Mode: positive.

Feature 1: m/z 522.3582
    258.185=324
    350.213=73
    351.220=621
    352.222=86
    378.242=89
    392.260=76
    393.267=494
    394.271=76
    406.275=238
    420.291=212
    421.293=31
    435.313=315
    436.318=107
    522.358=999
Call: No annotation. Eluted at 372 s.

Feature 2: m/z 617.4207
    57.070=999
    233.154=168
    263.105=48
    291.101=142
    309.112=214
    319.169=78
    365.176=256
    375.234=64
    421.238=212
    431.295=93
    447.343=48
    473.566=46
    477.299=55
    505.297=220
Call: No annotation. Eluted at 374 s.

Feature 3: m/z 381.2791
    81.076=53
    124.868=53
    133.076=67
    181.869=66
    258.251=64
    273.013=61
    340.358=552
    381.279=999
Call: Unassigned. Eluted at 374 s.

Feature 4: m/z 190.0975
    66.034=164 <C4H4N+>
    84.045=208 <C4H6NO+>
    104.009=43
    107.061=590 <C6H7N2+>
    120.949=38
    120.965=46
    121.957=52
    121.973=158
    122.965=140
    123.973=355
    125.071=511 <C6H9N2O+>
    138.959=96
    148.087=104 <C8H10N3+>
    190.097=999 <C10H12N3O+ (precursor)>
Call: Likely formula C10H11N3O ([M+H]+, ion C10H12N3O+). Eluted at 380 s.
Structure candidates for C10H11N3O [M+H]+, most likely first: Cc1cc(C)n2c(=O)cc(C)nc2n1 (in silico) 0.20; not listed 0.80

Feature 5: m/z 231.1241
    82.065=84 <C5H8N+>
    83.061=35 <C4H7N2+>
    107.061=134 <C6H7N2+>
    120.965=22
    121.973=94
    123.973=62
    125.071=27 <C6H9N2O+>
    148.087=112 <C8H10N3+>
    149.071=98 <C8H9N2O+>
    150.066=183 <C7H8N3O+>
    165.963=76
    167.962=88
    190.098=31 <C10H12N3O+>
    231.124=999 <C12H15N4O+ (precursor)>
Call: Likely formula C12H14N4O ([M+H]+, ion C12H15N4O+). Eluted at 382 s.
Structure candidates for C12H14N4O [M+H]+, most likely first: Cc1cc(-n2c(C)nc(C)cc2=O)nc(C)n1 (in silico) 0.06; Cc1cc(N2N=C(C3CC3)CC2=O)nc(C)n1 0.04; not listed 0.90

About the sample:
Source given for the study: environmental samples
Mass spectrometer: Q Exactive
Preparation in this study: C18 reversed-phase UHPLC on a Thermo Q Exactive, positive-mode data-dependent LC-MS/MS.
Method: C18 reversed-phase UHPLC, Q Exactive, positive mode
Data set: EMP 500 Metabolomics
Tags: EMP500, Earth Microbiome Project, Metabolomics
